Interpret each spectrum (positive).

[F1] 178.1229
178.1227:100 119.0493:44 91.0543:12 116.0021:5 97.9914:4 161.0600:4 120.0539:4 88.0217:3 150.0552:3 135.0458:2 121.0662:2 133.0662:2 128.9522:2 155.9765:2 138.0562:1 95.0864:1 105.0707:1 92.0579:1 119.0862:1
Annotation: The ion is C11H16NO+. Confidence 1.00. RT = 250 s.
Peak formulas, by exact mass: 91.0543 C7H7+ | 119.0493 C8H7O+ | 178.1227 C11H16NO+ (precursor)

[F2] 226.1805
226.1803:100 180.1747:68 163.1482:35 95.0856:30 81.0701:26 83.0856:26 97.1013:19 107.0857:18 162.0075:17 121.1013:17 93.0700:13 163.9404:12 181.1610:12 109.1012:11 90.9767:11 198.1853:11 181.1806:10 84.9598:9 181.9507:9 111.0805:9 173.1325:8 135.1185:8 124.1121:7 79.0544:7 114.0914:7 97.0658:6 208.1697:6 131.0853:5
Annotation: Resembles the [M+H-H2O]+ spectrum of Brassylic acid (O=C(O)CCCCCCCCCCCC(=O)O, m/z 227.1642); the precursor differs by +HN -O. That gives C13H24NO2+. The scaffold is a hypothesis. RT = 251 s.
Peak formulas, by exact mass: 79.0544 C6H7+ | 81.0701 C6H9+ | 83.0856 C6H11+ | 93.0700 C7H9+ | 95.0856 C7H11+ | 97.0658 C6H9O+ | 97.1013 C7H13+ | 107.0857 C8H11+ | 109.1012 C8H13+ | 111.0805 C7H11O+ | 114.0914 C6H12NO+ | 121.1013 C9H13+ | 124.1121 C8H14N+ | 131.0853 C10H11+ | 163.1482 C12H19+ | 173.1325 C13H17+ | 180.1747 C12H22N+ | 208.1697 C13H22NO+ | 226.1803 C13H24NO2+ (precursor)

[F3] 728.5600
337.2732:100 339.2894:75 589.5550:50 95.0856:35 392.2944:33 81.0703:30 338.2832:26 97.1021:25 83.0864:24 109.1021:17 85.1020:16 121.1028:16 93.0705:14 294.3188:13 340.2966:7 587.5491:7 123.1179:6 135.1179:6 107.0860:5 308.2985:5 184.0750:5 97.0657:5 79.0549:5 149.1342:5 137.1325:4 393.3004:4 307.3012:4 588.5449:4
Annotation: The ion is C41H79NO7P+. Class: Glycerophospholipids. Confidence 0.99. RT = 255 s.
Peak formulas, by exact mass: 79.0549 C6H7+ | 81.0703 C6H9+ | 83.0864 C6H11+ | 85.1020 C6H13+ | 93.0705 C7H9+ | 95.0856 C7H11+ | 97.0657 C6H9O+ | 97.1021 C7H13+ | 107.0860 C8H11+ | 109.1021 C8H13+ | 123.1179 C9H15+ | 135.1179 C10H15+ | 137.1325 C10H17+ | 184.0750 C12H10NO+ | 307.3012 C21H39O+ | 337.2732 C21H37O3+ | 339.2894 C21H39O3+ | 588.5449 C35H75NO3P+ | 589.5550 C39H73O3+

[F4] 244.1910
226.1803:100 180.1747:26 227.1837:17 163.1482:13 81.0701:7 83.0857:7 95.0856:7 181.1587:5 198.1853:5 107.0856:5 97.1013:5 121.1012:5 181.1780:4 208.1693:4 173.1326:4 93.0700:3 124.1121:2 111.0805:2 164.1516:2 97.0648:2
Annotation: Likely formula C13H25NO3 ([M+H]+, ion C13H26NO3+). Class: Fatty Acyls. Confidence 0.97. RT = 255 s.
Possible structures for C13H25NO3 [M+H]+ (probability): 21% 13-amino-13-oxotridecanoic acid, NC(=O)CCCCCCCCCCCC(=O)O (in silico) | 79% none of these
Peak formulas, by exact mass: 81.0701 C6H9+ | 83.0857 C6H11+ | 95.0856 C7H11+ | 97.1013 C7H13+ | 107.0856 C8H11+ | 121.1012 C9H13+ | 163.1482 C12H19+ | 180.1747 C12H22N+ | 181.1587 C12H21O+ | 198.1853 C12H24NO+ | 208.1693 C13H22NO+ | 226.1803 C13H24NO2+

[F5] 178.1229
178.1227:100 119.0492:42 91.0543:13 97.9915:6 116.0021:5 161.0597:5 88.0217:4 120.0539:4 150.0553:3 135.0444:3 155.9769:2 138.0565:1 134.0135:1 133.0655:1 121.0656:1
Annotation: The ion is C11H16NO+. Confidence 1.00. RT = 256 s.
Peak formulas, by exact mass: 91.0543 C7H7+ | 119.0492 C8H7O+ | 178.1227 C11H16NO+ (precursor)

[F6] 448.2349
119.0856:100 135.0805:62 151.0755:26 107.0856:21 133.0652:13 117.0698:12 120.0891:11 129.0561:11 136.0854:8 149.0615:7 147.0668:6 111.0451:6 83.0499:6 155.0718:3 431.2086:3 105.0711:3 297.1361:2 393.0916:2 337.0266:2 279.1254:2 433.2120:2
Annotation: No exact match. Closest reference: Eplerenone, COC(=O)C1C=C2CC(=O)CCC2(C)C23OC2CC2(C)C(CCC24CCC(=O)O4)C13 ([M+NH4]+ 432.2381), shifted by +15.9949 (+O). Likely C24H30O7, observed as [M+NH4]+. The scaffold is a hypothesis. RT = 256 s.
Peak formulas, by exact mass: 83.0499 C5H7O+ | 107.0856 C8H11+ | 111.0451 C6H7O2+ | 119.0856 C9H11+ | 133.0652 C9H9O+ | 135.0805 C9H11O+ | 151.0755 C9H11O2+ | 431.2086 C24H31O7+

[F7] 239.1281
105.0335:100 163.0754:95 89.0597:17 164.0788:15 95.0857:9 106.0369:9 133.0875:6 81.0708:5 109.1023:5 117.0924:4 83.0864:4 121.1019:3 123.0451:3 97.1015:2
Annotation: Likely formula C13H18O4 ([M+H]+, ion C13H19O4+). Confidence 0.94. RT = 259 s.
Possible structures for C13H18O4 [M+H]+ (probability): 14% 2-[2-(2-methoxyethoxy)ethoxy]-1-phenylethanone, COCCOCCOCC(=O)c1ccccc1 | 9% 1-(2-hydroxypropoxy)propan-2-yl benzoate, CC(O)COCC(C)OC(=O)c1ccccc1 | 77% none of these
Peak formulas, by exact mass: 81.0708 C6H9+ | 89.0597 C4H9O2+ | 95.0857 C7H11+ | 105.0335 C7H5O+ | 109.1023 C8H13+ | 163.0754 C10H11O2+

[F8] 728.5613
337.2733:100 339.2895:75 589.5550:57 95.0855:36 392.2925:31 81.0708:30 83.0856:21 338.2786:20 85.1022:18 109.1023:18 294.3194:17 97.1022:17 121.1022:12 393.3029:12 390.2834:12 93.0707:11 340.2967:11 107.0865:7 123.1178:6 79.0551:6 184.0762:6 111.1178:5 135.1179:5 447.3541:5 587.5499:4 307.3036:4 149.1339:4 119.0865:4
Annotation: The ion is C41H79NO7P+. Class: Glycerophospholipids. Confidence 0.99. RT = 261 s.
Peak formulas, by exact mass: 79.0551 C6H7+ | 81.0708 C6H9+ | 83.0856 C6H11+ | 85.1022 C6H13+ | 93.0707 C7H9+ | 95.0855 C7H11+ | 97.1022 C7H13+ | 107.0865 C8H11+ | 109.1023 C8H13+ | 111.1178 C8H15+ | 121.1022 C9H13+ | 123.1178 C9H15+ | 135.1179 C10H15+ | 184.0762 C12H10NO+ | 337.2733 C21H37O3+ | 339.2895 C21H39O3+ | 587.5499 C36H76O3P+ | 589.5550 C39H73O3+

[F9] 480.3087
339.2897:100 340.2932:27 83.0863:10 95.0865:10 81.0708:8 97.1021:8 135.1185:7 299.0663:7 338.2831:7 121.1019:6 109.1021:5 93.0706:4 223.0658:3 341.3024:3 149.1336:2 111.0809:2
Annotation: Lipid: LPE 18:1 (C23H46NO7P, [M+H]+). RT = 261 s.
Peak formulas, by exact mass: 81.0708 C6H9+ | 83.0863 C6H11+ | 95.0865 C7H11+ | 97.1021 C7H13+ | 109.1021 C8H13+ | 121.1019 C9H13+ | 338.2831 C17H41NO3P+ | 339.2897 C21H39O3+

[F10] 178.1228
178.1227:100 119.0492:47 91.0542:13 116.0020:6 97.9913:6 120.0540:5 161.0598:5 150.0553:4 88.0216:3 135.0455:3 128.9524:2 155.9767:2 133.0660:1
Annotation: The ion is C11H16NO+. Confidence 1.00. RT = 262 s.
Peak formulas, by exact mass: 91.0542 C7H7+ | 119.0492 C8H7O+ | 178.1227 C11H16NO+ (precursor)

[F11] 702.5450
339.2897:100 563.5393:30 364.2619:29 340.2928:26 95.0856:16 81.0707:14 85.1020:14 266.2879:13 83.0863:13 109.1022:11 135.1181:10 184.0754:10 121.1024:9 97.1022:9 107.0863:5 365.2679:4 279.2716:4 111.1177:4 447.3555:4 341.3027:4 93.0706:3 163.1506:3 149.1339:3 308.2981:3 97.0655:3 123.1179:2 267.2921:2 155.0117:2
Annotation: The ion is C39H77NO7P+. Class: Glycerophospholipids. Confidence 1.00. RT = 263 s.
Peak formulas, by exact mass: 81.0707 C6H9+ | 83.0863 C6H11+ | 85.1020 C6H13+ | 95.0856 C7H11+ | 97.1022 C7H13+ | 107.0863 C8H11+ | 109.1022 C8H13+ | 184.0754 C12H10NO+ | 339.2897 C21H39O3+ | 563.5393 C37H71O3+

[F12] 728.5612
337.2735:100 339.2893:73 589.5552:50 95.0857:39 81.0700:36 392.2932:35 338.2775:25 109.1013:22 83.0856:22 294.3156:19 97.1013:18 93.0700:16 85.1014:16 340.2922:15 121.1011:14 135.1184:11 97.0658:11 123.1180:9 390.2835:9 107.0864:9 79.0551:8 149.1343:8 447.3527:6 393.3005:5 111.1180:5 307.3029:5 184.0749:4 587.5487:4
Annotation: The ion is C41H79NO7P+. Class: Glycerophospholipids. Confidence 0.99. RT = 267 s.
Peak formulas, by exact mass: 79.0551 C6H7+ | 81.0700 C6H9+ | 83.0856 C6H11+ | 85.1014 C6H13+ | 93.0700 C7H9+ | 95.0857 C7H11+ | 97.0658 C6H9O+ | 97.1013 C7H13+ | 107.0864 C8H11+ | 109.1013 C8H13+ | 111.1180 C8H15+ | 121.1011 C9H13+ | 123.1180 C9H15+ | 184.0749 C12H10NO+ | 294.3156 C20H40N+ | 337.2735 C21H37O3+ | 339.2893 C21H39O3+ | 393.3005 C24H41O4+ | 589.5552 C39H73O3+

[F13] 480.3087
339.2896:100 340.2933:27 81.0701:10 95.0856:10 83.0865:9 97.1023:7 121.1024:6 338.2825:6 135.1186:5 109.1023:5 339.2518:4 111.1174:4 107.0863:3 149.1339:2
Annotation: [M+H]+ of LPE 18:1, C23H46NO7P (rule-based lipid annotation). RT = 267 s.
Peak formulas, by exact mass: 81.0701 C6H9+ | 83.0865 C6H11+ | 95.0856 C7H11+ | 97.1023 C7H13+ | 109.1023 C8H13+ | 338.2825 C17H41NO3P+ | 339.2896 C21H39O3+

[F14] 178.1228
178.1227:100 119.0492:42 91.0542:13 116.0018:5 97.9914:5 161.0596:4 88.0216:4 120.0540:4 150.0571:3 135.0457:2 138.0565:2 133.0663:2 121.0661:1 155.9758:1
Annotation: The ion is C11H16NO+. Confidence 1.00. RT = 268 s.
Peak formulas, by exact mass: 91.0542 C7H7+ | 119.0492 C8H7O+ | 178.1227 C11H16NO+ (precursor)

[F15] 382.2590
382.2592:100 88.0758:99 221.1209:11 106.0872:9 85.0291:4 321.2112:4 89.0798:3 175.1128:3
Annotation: Likely formula C21H35NO5 ([M+H]+, ion C21H36NO5+). Confidence 0.94. RT = 268 s.
Peak formulas, by exact mass: 85.0291 C4H5O2+ | 88.0758 C4H10NO+ | 106.0872 C4H12NO2+ | 382.2592 C21H36NO5+ (precursor)

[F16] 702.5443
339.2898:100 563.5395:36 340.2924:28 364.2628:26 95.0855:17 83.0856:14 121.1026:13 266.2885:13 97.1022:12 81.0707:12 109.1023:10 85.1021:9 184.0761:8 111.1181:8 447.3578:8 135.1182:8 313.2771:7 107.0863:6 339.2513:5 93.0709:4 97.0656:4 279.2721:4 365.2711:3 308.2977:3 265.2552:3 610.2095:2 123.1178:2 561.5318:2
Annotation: The ion is C39H77NO7P+. Class: Glycerophospholipids. Confidence 1.00. RT = 269 s.
Peak formulas, by exact mass: 81.0707 C6H9+ | 83.0856 C6H11+ | 85.1021 C6H13+ | 93.0709 C7H9+ | 95.0855 C7H11+ | 97.1022 C7H13+ | 107.0863 C8H11+ | 109.1023 C8H13+ | 184.0761 C12H10NO+ | 339.2513 C20H35O4+ | 339.2898 C21H39O3+ | 447.3578 C25H52O4P+ | 563.5395 C37H71O3+

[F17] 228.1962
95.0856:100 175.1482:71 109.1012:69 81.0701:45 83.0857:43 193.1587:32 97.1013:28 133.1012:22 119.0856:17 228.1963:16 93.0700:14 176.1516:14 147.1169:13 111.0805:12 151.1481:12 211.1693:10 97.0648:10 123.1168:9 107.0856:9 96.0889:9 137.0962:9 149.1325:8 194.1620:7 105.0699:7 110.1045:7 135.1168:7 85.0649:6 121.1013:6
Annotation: The ion is C13H26NO2+. Class: Fatty Acyls. Confidence 1.00. RT = 269 s.
Peak formulas, by exact mass: 81.0701 C6H9+ | 83.0857 C6H11+ | 85.0649 C5H9O+ | 93.0700 C7H9+ | 95.0856 C7H11+ | 97.0648 C6H9O+ | 97.1013 C7H13+ | 105.0699 C8H9+ | 107.0856 C8H11+ | 109.1012 C8H13+ | 111.0805 C7H11O+ | 119.0856 C9H11+ | 121.1013 C9H13+ | 123.1168 C9H15+ | 133.1012 C10H13+ | 135.1168 C10H15+ | 147.1169 C11H15+ | 149.1325 C11H17+ | 151.1481 C11H19+ | 175.1482 C13H19+ | 193.1587 C13H21O+ | 211.1693 C13H23O2+ | 228.1963 C13H26NO2+ (precursor)

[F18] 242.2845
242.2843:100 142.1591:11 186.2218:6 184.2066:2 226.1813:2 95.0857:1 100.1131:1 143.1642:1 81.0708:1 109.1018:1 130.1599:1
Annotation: Putatively Tetrabutylammonium (C16H36N, [M]+): CCCC[N+](CCCC)(CCCC)CCCC. (Organic nitrogen compounds / Organonitrogen compounds). RT = 270 s.
Peak formulas, by exact mass: 100.1131 C6H14N+ | 130.1599 C8H20N+ | 142.1591 C9H20N+ | 184.2066 C12H26N+ | 186.2218 C12H28N+ | 242.2843 C16H36N+ (precursor)

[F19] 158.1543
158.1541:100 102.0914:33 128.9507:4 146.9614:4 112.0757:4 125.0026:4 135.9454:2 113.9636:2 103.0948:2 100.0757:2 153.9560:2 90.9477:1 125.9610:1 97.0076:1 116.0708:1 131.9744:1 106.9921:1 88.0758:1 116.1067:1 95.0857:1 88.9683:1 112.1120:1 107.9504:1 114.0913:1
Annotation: Likely formula C9H19NO ([M+H]+, ion C9H20NO+). Confidence 0.95. RT = 271 s.
Peak formulas, by exact mass: 100.0757 C5H10NO+ | 102.0914 C5H12NO+ | 158.1541 C9H20NO+ (precursor)

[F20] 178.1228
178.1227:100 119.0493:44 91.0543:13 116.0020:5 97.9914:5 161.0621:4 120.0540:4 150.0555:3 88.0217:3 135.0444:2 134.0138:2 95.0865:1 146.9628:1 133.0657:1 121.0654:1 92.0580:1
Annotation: The ion is C11H16NO+. Confidence 0.96. RT = 274 s.
Peak formulas, by exact mass: 91.0543 C7H7+ | 119.0493 C8H7O+ | 178.1227 C11H16NO+ (precursor)

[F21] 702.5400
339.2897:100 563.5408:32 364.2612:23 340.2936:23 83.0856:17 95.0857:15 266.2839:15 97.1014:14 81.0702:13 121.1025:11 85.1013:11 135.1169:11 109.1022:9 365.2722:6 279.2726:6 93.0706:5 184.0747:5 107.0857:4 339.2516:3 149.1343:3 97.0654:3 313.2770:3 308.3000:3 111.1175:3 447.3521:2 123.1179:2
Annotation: The ion is C39H77NO7P+. Class: Glycerophospholipids. Confidence 1.00. RT = 275 s.
Peak formulas, by exact mass: 81.0702 C6H9+ | 83.0856 C6H11+ | 85.1013 C6H13+ | 93.0706 C7H9+ | 95.0857 C7H11+ | 97.1014 C7H13+ | 109.1022 C8H13+ | 135.1169 C10H15+ | 266.2839 C18H36N+ | 339.2897 C21H39O3+ | 563.5408 C37H71O3+

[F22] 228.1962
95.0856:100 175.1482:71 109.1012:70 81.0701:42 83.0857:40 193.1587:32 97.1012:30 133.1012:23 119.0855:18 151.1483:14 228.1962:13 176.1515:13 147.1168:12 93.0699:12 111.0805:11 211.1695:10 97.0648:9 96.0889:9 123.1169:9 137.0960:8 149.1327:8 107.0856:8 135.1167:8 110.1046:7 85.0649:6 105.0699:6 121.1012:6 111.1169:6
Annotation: The ion is C13H26NO2+. Class: Fatty Acyls. Confidence 1.00. RT = 276 s.
Peak formulas, by exact mass: 81.0701 C6H9+ | 83.0857 C6H11+ | 85.0649 C5H9O+ | 93.0699 C7H9+ | 95.0856 C7H11+ | 97.0648 C6H9O+ | 97.1012 C7H13+ | 105.0699 C8H9+ | 107.0856 C8H11+ | 109.1012 C8H13+ | 111.0805 C7H11O+ | 111.1169 C8H15+ | 119.0855 C9H11+ | 121.1012 C9H13+ | 123.1169 C9H15+ | 133.1012 C10H13+ | 135.1167 C10H15+ | 147.1168 C11H15+ | 149.1327 C11H17+ | 151.1483 C11H19+ | 175.1482 C13H19+ | 193.1587 C13H21O+ | 211.1695 C13H23O2+ | 228.1962 C13H26NO2+ (precursor)

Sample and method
Listed for the study as a whole: Homo sapiens, Propionibacterium acnes
Acquired on: Q Exactive
Study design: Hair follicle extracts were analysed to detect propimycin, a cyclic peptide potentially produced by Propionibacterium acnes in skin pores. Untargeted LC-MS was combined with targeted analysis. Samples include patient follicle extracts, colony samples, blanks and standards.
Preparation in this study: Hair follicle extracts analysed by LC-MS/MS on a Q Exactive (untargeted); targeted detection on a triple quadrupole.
Dataset: hair follicles propimycin detection
MassIVE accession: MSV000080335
